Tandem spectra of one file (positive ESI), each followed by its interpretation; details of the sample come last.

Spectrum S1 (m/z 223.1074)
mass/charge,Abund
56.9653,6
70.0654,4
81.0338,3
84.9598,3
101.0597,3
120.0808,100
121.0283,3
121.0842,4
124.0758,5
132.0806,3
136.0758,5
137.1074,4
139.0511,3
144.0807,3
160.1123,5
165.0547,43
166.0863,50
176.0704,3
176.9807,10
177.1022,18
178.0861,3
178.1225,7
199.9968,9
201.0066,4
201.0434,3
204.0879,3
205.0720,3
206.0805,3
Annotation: [M+H]+ of C11H14N2O3. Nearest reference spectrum Glycyl-L-phenylalanine, NCC(=O)NC(Cc1ccccc1)C(=O)O; the fit is partial, so an isomer is as likely. (Organic acids and derivatives / Carboxylic acids and derivatives). Retention 0.8 min.
Peak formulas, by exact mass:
  m/z 120.0808 C8H10N+
  m/z 165.0547 C9H9O3+ (loss of C2H6N2)
  m/z 166.0863 C9H12NO2+ (loss of C2H3NO)
  m/z 177.1022 C10H13N2O+ (loss of CH2O2)

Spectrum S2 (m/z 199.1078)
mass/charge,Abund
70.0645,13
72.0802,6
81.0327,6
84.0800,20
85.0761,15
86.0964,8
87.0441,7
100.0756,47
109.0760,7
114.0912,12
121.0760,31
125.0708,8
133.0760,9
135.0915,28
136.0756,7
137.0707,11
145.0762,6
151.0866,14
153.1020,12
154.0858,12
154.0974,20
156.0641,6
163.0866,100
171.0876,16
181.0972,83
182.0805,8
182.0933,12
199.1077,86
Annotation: Likely formula C9H14N2O3 ([M+H]+, ion C9H15N2O3+). Confidence 0.96. Retention 0.4 min.
Structure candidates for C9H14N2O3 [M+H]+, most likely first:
  2-Methyl-3-(2',3',4'-trihydroxybutyl)pyrazine, Cc1nccnc1CC(O)C(O)CO: 0.36
  4-(6-methylpyrazin-2-yl)butane-1,2,3-triol, Cc1cncc(CC(O)C(O)CO)n1: 0.13
  other: 0.51
Peak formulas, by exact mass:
  m/z 70.0645 C4H8N+
  m/z 72.0802 C4H10N+
  m/z 81.0327 C5H5O+
  m/z 84.0800 C5H10N+
  m/z 85.0761 C4H9N2+
  m/z 86.0964 C5H12N+
  m/z 87.0441 C4H7O2+
  m/z 100.0756 C5H10NO+ (loss of C4H5NO2)
  m/z 109.0760 C6H9N2+ (loss of C3H6O3)
  m/z 114.0912 C6H12NO+ (loss of C3H3NO2)
  m/z 121.0760 C7H9N2+ (loss of C2H6O3)
  m/z 125.0708 C6H9N2O+ (loss of C3H6O2)
  m/z 135.0915 C8H11N2+ (loss of CH2O2 + H2O)
  m/z 136.0756 C8H10NO+ (loss of CH5NO2)
  m/z 137.0707 C7H9N2O+ (loss of C2H6O2)
  m/z 145.0762 C9H9N2+ (loss of 3 H2O)
  m/z 151.0866 C8H11N2O+ (loss of CH4O2)
  m/z 153.1020 C8H13N2O+ (loss of CH2O2)
  m/z 154.0858 C8H12NO2+ (loss of CH3NO)
  m/z 163.0866 C9H11N2O+ (loss of 2 H2O)
  m/z 181.0972 C9H13N2O2+ (loss of H2O)
  m/z 182.0805 C9H12NO3+ (loss of NH3)
  m/z 199.1077 C9H15N2O3+ precursor

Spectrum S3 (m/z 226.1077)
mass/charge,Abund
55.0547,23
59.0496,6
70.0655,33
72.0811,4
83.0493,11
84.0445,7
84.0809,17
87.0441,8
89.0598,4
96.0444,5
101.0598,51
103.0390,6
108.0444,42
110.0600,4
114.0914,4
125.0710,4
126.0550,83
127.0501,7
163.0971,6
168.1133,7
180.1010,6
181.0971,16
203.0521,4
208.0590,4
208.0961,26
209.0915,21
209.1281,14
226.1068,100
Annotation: Composition C11H16NO4+; not identified further. Confidence 1.00. Retention 0.4 min.
Peak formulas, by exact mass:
  m/z 55.0547 C4H7+
  m/z 59.0496 C3H7O+
  m/z 70.0655 C4H8N+
  m/z 72.0811 C4H10N+
  m/z 83.0493 C5H7O+
  m/z 84.0445 C4H6NO+
  m/z 84.0809 C5H10N+
  m/z 87.0441 C4H7O2+
  m/z 89.0598 C4H9O2+
  m/z 96.0444 C5H6NO+
  m/z 101.0598 C5H9O2+
  m/z 103.0390 C4H7O3+
  m/z 108.0444 C6H6NO+
  m/z 110.0600 C6H8NO+
  m/z 114.0914 C6H12NO+
  m/z 126.0550 C6H8NO2+
  m/z 180.1010 C10H14NO2+ (loss of CH2O2)
  m/z 208.0961 C11H14NO3+ (loss of H2O)
  m/z 226.1068 C11H16NO4+ precursor

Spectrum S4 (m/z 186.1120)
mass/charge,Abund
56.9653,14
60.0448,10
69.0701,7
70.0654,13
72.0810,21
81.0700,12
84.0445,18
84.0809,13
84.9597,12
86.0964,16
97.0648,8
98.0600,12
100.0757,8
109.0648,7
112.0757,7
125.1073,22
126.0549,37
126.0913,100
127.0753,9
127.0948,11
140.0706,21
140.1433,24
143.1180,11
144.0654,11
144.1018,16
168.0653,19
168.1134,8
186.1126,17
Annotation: Composition C9H16NO3+; not identified further. Confidence 0.98. Retention 0.6 min.
Peak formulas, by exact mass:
  m/z 60.0448 C2H6NO+
  m/z 69.0701 C5H9+
  m/z 70.0654 C4H8N+
  m/z 72.0810 C4H10N+
  m/z 81.0700 C6H9+
  m/z 84.0445 C4H6NO+
  m/z 84.0809 C5H10N+
  m/z 86.0964 C5H12N+
  m/z 97.0648 C6H9O+ (loss of C3H7NO2)
  m/z 98.0600 C5H8NO+ (loss of C4H8O2)
  m/z 100.0757 C5H10NO+ (loss of C4H6O2)
  m/z 109.0648 C7H9O+ (loss of C2H7NO2)
  m/z 112.0757 C6H10NO+ (loss of C3H6O2)
  m/z 126.0549 C6H8NO2+ (loss of C3H8O)
  m/z 126.0913 C7H12NO+ (loss of C2H4O2)
  m/z 127.0753 C7H11O2+ (loss of C2H5NO)
  m/z 140.0706 C7H10NO2+ (loss of C2H6O)
  m/z 144.0654 C6H10NO3+ (loss of C3H6)
  m/z 144.1018 C7H14NO2+ (loss of C2H2O)
  m/z 186.1126 C9H16NO3+ precursor

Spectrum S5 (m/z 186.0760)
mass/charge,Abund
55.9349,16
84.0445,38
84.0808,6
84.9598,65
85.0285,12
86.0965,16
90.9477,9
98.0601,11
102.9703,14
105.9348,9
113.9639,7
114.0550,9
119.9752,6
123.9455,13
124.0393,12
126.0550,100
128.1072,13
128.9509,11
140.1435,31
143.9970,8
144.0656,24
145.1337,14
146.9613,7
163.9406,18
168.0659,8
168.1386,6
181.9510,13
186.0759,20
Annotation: Composition C8H12NO4+; not identified further. Confidence 1.00. Retention 0.2 min.
Structure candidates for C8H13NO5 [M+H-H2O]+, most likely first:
  CC(=O)NC1C2OCC(O2)C(O)C1O: 0.17
  other: 0.83
Peak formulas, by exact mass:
  m/z 84.0445 C4H6NO+
  m/z 84.0808 C5H10N+
  m/z 85.0285 C4H5O2+
  m/z 86.0965 C5H12N+ (loss of C3O4)
  m/z 98.0601 C5H8NO+ (loss of C3H4O3)
  m/z 114.0550 C5H8NO2+ (loss of C3H4O2)
  m/z 124.0393 C6H6NO2+ (loss of C2H6O2)
  m/z 126.0550 C6H8NO2+ (loss of C2H4O2)
  m/z 144.0656 C6H10NO3+ (loss of C2H2O)
  m/z 168.0659 C8H10NO3+ (loss of H2O)
  m/z 186.0759 C8H12NO4+ precursor

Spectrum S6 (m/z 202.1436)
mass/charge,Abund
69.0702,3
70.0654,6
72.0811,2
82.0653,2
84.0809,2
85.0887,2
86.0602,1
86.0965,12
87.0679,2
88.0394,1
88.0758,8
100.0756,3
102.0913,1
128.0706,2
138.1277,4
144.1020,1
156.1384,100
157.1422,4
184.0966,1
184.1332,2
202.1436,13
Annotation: Likely formula C10H19NO3 ([M+H]+, ion C10H20NO3+). Likely class: Carboxylic acids and derivatives. Confidence 0.99. Retention 0.4 min.
Structure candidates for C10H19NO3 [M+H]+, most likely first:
  CC(=O)C(C)NC(CC(C)C)C(=O)O (in silico): 0.08
  CCC(C)C(NC(C)C(C)=O)C(=O)O (in silico): 0.07
  other: 0.85
Peak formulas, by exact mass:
  m/z 70.0654 C4H8N+
  m/z 86.0965 C5H12N+
  m/z 88.0758 C4H10NO+
  m/z 138.1277 C9H16N+ (loss of CH2O2 + H2O)
  m/z 156.1384 C9H18NO+ (loss of CH2O2)
  m/z 202.1436 C10H20NO3+ precursor

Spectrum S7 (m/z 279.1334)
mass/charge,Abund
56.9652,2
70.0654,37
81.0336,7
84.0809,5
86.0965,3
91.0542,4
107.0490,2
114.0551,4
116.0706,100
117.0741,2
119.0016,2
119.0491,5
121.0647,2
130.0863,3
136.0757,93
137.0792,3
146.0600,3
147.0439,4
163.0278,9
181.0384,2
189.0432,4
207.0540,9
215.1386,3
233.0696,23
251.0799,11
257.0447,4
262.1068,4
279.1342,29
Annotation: C14H18N2O4, [M+H]+: tyrosyl-proline or an isomer (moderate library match). c1cc(O)ccc1CC(N)C(=O)N1CCCC1C(=O)O. Class: Organic acids and derivatives > Carboxylic acids and derivatives. Retention 0.6 min.
Peak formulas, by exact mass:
  m/z 70.0654 C4H8N+
  m/z 84.0809 C5H10N+
  m/z 86.0965 C5H12N+
  m/z 91.0542 C7H7+
  m/z 114.0551 C5H8NO2+
  m/z 116.0706 C5H10NO2+
  m/z 119.0491 C8H7O+
  m/z 121.0647 C8H9O+
  m/z 136.0757 C8H10NO+
  m/z 147.0439 C9H7O2+
  m/z 262.1068 C14H16NO4+ (loss of NH3)
  m/z 279.1342 C14H19N2O4+ precursor

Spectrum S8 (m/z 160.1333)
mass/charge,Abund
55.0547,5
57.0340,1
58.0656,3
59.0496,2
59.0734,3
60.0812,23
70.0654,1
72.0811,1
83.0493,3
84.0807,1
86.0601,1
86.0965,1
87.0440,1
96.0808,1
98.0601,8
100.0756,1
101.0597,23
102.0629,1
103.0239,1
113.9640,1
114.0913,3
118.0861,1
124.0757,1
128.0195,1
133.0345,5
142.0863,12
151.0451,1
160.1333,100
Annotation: Composition C8H18NO2+; not identified further. Confidence 0.99. Retention 0.4 min.
Peak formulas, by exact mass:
  m/z 55.0547 C4H7+
  m/z 58.0656 C3H8N+
  m/z 59.0496 C3H7O+
  m/z 60.0812 C3H10N+
  m/z 70.0654 C4H8N+ (loss of C4H10O2)
  m/z 72.0811 C4H10N+ (loss of C4H8O2)
  m/z 83.0493 C5H7O+ (loss of C3H11NO)
  m/z 86.0601 C4H8NO+ (loss of C4H10O)
  m/z 86.0965 C5H12N+ (loss of C3H6O2)
  m/z 87.0440 C4H7O2+ (loss of C4H11N)
  m/z 96.0808 C6H10N+ (loss of C2H8O2)
  m/z 98.0601 C5H8NO+ (loss of C3H10O)
  m/z 100.0756 C5H10NO+ (loss of C3H8O)
  m/z 101.0597 C5H9O2+ (loss of C3H9N)
  m/z 114.0913 C6H12NO+ (loss of C2H6O)
  m/z 160.1333 C8H18NO2+ precursor

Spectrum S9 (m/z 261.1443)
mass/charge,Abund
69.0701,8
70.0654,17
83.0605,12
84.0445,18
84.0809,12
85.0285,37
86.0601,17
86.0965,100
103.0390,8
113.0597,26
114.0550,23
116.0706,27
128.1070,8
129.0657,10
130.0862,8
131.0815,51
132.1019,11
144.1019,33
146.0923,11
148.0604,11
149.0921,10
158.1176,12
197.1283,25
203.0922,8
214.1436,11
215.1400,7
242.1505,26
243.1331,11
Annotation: Likely formula C11H20N2O5 ([M+H]+, ion C11H21N2O5+). Likely class: Carboxylic acids and derivatives. Confidence 0.95. Retention 0.4 min.
Peak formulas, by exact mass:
  m/z 69.0701 C5H9+
  m/z 70.0654 C4H8N+
  m/z 83.0605 C4H7N2+
  m/z 84.0445 C4H6NO+
  m/z 84.0809 C5H10N+
  m/z 85.0285 C4H5O2+
  m/z 86.0601 C4H8NO+
  m/z 86.0965 C5H12N+
  m/z 103.0390 C4H7O3+
  m/z 113.0597 C6H9O2+
  m/z 114.0550 C5H8NO2+
  m/z 116.0706 C5H10NO2+
  m/z 128.1070 C7H14NO+
  m/z 129.0657 C5H9N2O2+
  m/z 130.0862 C6H12NO2+
  m/z 131.0815 C5H11N2O2+
  m/z 132.1019 C6H14NO2+
  m/z 144.1019 C7H14NO2+
  m/z 148.0604 C5H10NO4+
  m/z 149.0921 C5H13N2O3+
  m/z 158.1176 C8H16NO2+
  m/z 197.1283 C10H17N2O2+ (loss of CH2O2 + H2O)
  m/z 203.0922 C9H15O5+ (loss of C2H6N2)
  m/z 215.1400 C10H19N2O3+ (loss of CH2O2)
  m/z 243.1331 C11H19N2O4+ (loss of H2O)

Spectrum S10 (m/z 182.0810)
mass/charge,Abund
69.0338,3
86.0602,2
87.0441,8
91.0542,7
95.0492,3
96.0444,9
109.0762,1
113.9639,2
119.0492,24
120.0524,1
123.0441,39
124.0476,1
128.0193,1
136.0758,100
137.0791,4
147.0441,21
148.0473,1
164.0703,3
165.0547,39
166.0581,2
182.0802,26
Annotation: [M+H]+ of Tyrosine (C9H11NO3); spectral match. NC(Cc1ccc(O)cc1)C(=O)O. Class: Organic acids and derivatives > Carboxylic acids and derivatives. Retention 0.3 min.
Peak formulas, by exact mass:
  m/z 91.0542 C7H7+ (loss of C2H5NO3)
  m/z 95.0492 C6H7O+ (loss of C3H5NO2)
  m/z 119.0492 C8H7O+ (loss of CH5NO2)
  m/z 123.0441 C7H7O2+ (loss of C2H5NO)
  m/z 136.0758 C8H10NO+ (loss of CH2O2)
  m/z 147.0441 C9H7O2+ (loss of H2O + NH3)
  m/z 165.0547 C9H9O3+ (loss of NH3)
  m/z 182.0802 C9H12NO3+ precursor

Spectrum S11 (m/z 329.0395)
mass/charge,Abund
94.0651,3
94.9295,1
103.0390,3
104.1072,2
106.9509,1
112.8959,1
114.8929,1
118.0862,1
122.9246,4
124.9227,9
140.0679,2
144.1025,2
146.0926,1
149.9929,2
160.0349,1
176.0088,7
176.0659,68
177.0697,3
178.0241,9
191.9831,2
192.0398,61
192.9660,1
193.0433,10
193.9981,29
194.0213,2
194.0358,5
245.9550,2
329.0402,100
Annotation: Unknown. Retention 0.3 min.

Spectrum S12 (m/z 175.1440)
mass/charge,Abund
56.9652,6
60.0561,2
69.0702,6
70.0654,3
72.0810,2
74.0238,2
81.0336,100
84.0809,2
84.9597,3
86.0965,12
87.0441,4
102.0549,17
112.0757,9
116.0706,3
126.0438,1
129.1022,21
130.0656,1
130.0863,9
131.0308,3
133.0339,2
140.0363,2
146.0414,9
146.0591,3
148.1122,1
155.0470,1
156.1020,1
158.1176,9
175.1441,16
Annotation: Composition C8H19N2O2+; not identified further. Confidence 0.98. Retention 0.6 min.
Peak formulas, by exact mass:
  m/z 69.0702 C5H9+
  m/z 81.0336 C5H5O+ (loss of C3H14N2O)
  m/z 86.0965 C5H12N+ (loss of C3H7NO2)
  m/z 102.0549 C4H8NO2+ (loss of C4H11N)
  m/z 112.0757 C6H10NO+ (loss of C2H9NO)
  m/z 129.1022 C6H13N2O+ (loss of C2H6O)
  m/z 130.0863 C6H12NO2+ (loss of C2H7N)
  m/z 158.1176 C8H16NO2+ (loss of NH3)
  m/z 175.1441 C8H19N2O2+ precursor

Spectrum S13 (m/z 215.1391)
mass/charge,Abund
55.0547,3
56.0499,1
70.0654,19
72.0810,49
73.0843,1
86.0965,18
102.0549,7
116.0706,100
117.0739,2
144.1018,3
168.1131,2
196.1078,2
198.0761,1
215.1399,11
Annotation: Putatively Valylproline (C10H18N2O3, [M+H]+): CC(C)C(N)C(=O)N1CCCC1C(=O)O. Class: Carboxylic acids and derivatives. Retention 0.5 min.
Peak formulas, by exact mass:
  m/z 55.0547 C4H7+
  m/z 70.0654 C4H8N+ pyrrolinium (proline/pyrrolidine immonium)
  m/z 72.0810 C4H10N+ valine immonium
  m/z 86.0965 C5H12N+
  m/z 116.0706 C5H10NO2+ (piece *N1CCCC1C(=O)O)
  m/z 215.1399 C10H19N2O3+ precursor

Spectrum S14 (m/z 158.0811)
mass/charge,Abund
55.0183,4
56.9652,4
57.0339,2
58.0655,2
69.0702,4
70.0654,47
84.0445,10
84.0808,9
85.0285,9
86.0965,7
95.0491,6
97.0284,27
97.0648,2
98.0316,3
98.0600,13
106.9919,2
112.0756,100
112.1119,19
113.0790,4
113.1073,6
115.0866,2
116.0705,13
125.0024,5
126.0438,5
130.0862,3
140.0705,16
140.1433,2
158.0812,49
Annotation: Composition C7H12NO3+; not identified further. Confidence 1.00. Retention 0.5 min.
Peak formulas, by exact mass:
  m/z 70.0654 C4H8N+ (loss of C3H4O3)
  m/z 84.0445 C4H6NO+ (loss of C3H6O2)
  m/z 84.0808 C5H10N+ (loss of C2H2O3)
  m/z 85.0285 C4H5O2+ (loss of C3H7NO)
  m/z 86.0965 C5H12N+ (loss of C2O3)
  m/z 95.0491 C6H7O+ (loss of CH5NO2)
  m/z 97.0284 C5H5O2+ (loss of C2H7NO)
  m/z 98.0600 C5H8NO+ (loss of C2H4O2)
  m/z 112.0756 C6H10NO+ (loss of CH2O2)
  m/z 116.0705 C5H10NO2+ (loss of C2H2O)
  m/z 140.0705 C7H10NO2+ (loss of H2O)
  m/z 158.0812 C7H12NO3+ precursor

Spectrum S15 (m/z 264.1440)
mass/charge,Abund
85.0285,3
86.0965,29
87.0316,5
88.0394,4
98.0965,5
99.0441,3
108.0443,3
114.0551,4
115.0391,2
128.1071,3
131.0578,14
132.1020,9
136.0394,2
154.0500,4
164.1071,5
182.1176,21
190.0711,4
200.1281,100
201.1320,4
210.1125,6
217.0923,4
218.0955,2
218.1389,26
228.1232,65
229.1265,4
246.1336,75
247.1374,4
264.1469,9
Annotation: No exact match. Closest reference: a known compound, CC(C)CC(NC(C=O)C(O)C(O)C(O)CO)C(=O)O ([M+H]+ 294.1547), shifted by -30.0106 (-CH2O). 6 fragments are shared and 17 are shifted. Likely C11H21NO6, observed as [M+H]+. The formula is firmer than the structure. Retention 0.4 min.
Peak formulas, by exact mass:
  m/z 85.0285 C4H5O2+
  m/z 86.0965 C5H12N+
  m/z 88.0394 C3H6NO2+
  m/z 98.0965 C6H12N+
  m/z 99.0441 C5H7O2+
  m/z 114.0551 C5H8NO2+
  m/z 128.1071 C7H14NO+
  m/z 132.1020 C6H14NO2+
  m/z 164.1071 C10H14NO+
  m/z 182.1176 C10H16NO2+ (loss of CH6O4)
  m/z 190.0711 C7H12NO5+ (loss of C4H10O)
  m/z 200.1281 C10H18NO3+ (loss of CH2O2 + H2O)
  m/z 210.1125 C11H16NO3+ (loss of 3 H2O)
  m/z 218.1389 C10H20NO4+ (loss of CH2O2)
  m/z 228.1232 C11H18NO4+ (loss of 2 H2O)
  m/z 246.1336 C11H20NO5+ (loss of H2O)
  m/z 264.1469 C11H22NO6+ precursor

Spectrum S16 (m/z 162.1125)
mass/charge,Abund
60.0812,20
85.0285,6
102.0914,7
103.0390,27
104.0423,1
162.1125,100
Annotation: Composition C7H16NO3+; not identified further. Confidence 1.00. Retention 0.3 min.
Peak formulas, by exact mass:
  m/z 60.0812 C3H10N+
  m/z 85.0285 C4H5O2+ (loss of C3H11NO)
  m/z 102.0914 C5H12NO+ (loss of C2H4O2)
  m/z 103.0390 C4H7O3+ (loss of C3H9N)
  m/z 162.1125 C7H16NO3+ precursor

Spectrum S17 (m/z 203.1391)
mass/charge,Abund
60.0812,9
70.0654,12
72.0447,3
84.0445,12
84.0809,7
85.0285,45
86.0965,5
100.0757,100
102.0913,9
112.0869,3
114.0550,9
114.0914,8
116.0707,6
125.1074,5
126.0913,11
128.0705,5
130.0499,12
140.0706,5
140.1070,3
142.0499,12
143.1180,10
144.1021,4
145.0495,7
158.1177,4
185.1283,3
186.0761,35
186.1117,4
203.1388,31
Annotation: Composition C9H19N2O3+; not identified further. Confidence 0.99. Retention 0.4 min.
Peak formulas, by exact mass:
  m/z 60.0812 C3H10N+
  m/z 70.0654 C4H8N+
  m/z 84.0445 C4H6NO+
  m/z 84.0809 C5H10N+
  m/z 85.0285 C4H5O2+
  m/z 86.0965 C5H12N+
  m/z 100.0757 C5H10NO+
  m/z 102.0913 C5H12NO+
  m/z 114.0550 C5H8NO2+ (loss of C4H11NO)
  m/z 114.0914 C6H12NO+ (loss of C3H7NO2)
  m/z 116.0707 C5H10NO2+ (loss of C4H9NO)
  m/z 125.1074 C7H13N2+ (loss of C2H6O3)
  m/z 126.0913 C7H12NO+ (loss of C2H7NO2)
  m/z 128.0705 C6H10NO2+ (loss of C3H9NO)
  m/z 130.0499 C5H8NO3+ (loss of C4H11N)
  m/z 140.0706 C7H10NO2+ (loss of C2H9NO)
  m/z 143.1180 C7H15N2O+ (loss of C2H4O2)
  m/z 158.1177 C8H16NO2+ (loss of CH3NO)
  m/z 203.1388 C9H19N2O3+ precursor

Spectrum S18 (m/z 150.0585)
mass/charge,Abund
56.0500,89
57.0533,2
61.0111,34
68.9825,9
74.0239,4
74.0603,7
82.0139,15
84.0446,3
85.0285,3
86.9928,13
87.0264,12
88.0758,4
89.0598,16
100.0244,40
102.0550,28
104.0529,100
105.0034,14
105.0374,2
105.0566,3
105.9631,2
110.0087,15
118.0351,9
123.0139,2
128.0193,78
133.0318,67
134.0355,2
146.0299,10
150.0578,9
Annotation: [M+H]+ of C5H11NO2S: Methionine, CSCCC(N)C(=O)O. Likely class: Carboxylic acids and derivatives. Confidence 0.92. Retention 0.4 min.
Structure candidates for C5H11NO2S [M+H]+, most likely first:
  Methionine, CSCCC(N)C(=O)O: 0.92
  other: 0.08
Peak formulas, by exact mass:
  m/z 56.0500 C3H6N+ (loss of C2H6O2S)
  m/z 61.0111 C2H5S+ (loss of C3H7NO2)
  m/z 74.0239 C2H4NO2+ (loss of C3H8S)
  m/z 74.0603 C3H8NO+ (loss of C2H4OS)
  m/z 87.0264 C4H7S+ (loss of CH5NO2)
  m/z 88.0758 C4H10NO+ (loss of CH2OS)
  m/z 89.0598 C4H9O2+ (loss of CH3NS)
  m/z 102.0550 C4H8NO2+ (loss of CH4S)
  m/z 104.0529 C4H10NS+ (loss of CH2O2)
  m/z 133.0318 C5H9O2S+ (loss of NH3)
  m/z 150.0578 C5H12NO2S+ precursor

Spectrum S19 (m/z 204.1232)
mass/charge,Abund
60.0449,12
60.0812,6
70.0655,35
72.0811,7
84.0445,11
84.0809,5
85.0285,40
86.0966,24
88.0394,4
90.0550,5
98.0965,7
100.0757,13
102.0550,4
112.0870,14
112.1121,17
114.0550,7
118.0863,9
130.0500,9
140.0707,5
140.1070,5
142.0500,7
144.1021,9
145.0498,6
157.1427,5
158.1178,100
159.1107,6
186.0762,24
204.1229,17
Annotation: Composition C9H18NO4+; not identified further. Likely class: Carboxylic acids and derivatives. Confidence 0.99. Retention 0.4 min.
Peak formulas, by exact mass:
  m/z 60.0449 C2H6NO+
  m/z 60.0812 C3H10N+
  m/z 70.0655 C4H8N+
  m/z 72.0811 C4H10N+
  m/z 84.0445 C4H6NO+
  m/z 84.0809 C5H10N+
  m/z 85.0285 C4H5O2+
  m/z 86.0966 C5H12N+
  m/z 88.0394 C3H6NO2+
  m/z 90.0550 C3H8NO2+
  m/z 98.0965 C6H12N+
  m/z 100.0757 C5H10NO+
  m/z 102.0550 C4H8NO2+
  m/z 112.1121 C7H14N+ (loss of C2H4O4)
  m/z 114.0550 C5H8NO2+ (loss of C4H10O2)
  m/z 118.0863 C5H12NO2+ (loss of C4H6O2)
  m/z 130.0500 C5H8NO3+ (loss of C4H10O)
  m/z 140.0707 C7H10NO2+ (loss of C2H8O2)
  m/z 140.1070 C8H14NO+ (loss of CH2O2 + H2O)
  m/z 142.0500 C6H8NO3+ (loss of C3H10O)
  m/z 144.1021 C7H14NO2+ (loss of C2H4O2)
  m/z 145.0498 C6H9O4+ (loss of C3H9N)
  m/z 158.1178 C8H16NO2+ (loss of CH2O2)
  m/z 204.1229 C9H18NO4+ precursor

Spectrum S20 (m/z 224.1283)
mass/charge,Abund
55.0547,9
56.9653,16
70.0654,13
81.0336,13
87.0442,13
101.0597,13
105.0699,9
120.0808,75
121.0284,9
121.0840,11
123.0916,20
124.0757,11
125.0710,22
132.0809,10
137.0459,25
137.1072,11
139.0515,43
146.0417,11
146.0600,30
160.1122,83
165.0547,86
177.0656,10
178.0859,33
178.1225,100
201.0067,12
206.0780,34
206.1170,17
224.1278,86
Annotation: Composition C12H18NO3+; not identified further. Likely class: Carboxylic acids and derivatives. Confidence 1.00. Retention 0.6 min.
Peak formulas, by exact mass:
  m/z 55.0547 C4H7+
  m/z 70.0654 C4H8N+
  m/z 81.0336 C5H5O+
  m/z 87.0442 C4H7O2+
  m/z 101.0597 C5H9O2+
  m/z 105.0699 C8H9+
  m/z 120.0808 C8H10N+
  m/z 121.0284 C7H5O2+
  m/z 124.0757 C7H10NO+
  m/z 132.0809 C9H10N+ (loss of C3H8O3)
  m/z 146.0600 C9H8NO+ (loss of C3H10O2)
  m/z 160.1122 C11H14N+ (loss of CH2O2 + H2O)
  m/z 165.0547 C9H9O3+ (loss of C3H9N)
  m/z 178.0859 C10H12NO2+ (loss of C2H6O)
  m/z 178.1225 C11H16NO+ (loss of CH2O2)
  m/z 206.1170 C12H16NO2+ (loss of H2O)
  m/z 224.1278 C12H18NO3+ precursor

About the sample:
Organism or sample type: Homo sapiens
Acquired on: Q Exactive
Study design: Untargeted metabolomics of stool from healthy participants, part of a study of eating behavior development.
Sample metadata: extract: ethanol-water (9:1); method: C18 RP-UHPLC, Q Exactive, positive mode; material: stool; clinical group: healthy
Dataset: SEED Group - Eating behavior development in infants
Keywords: Metabolomics
MassIVE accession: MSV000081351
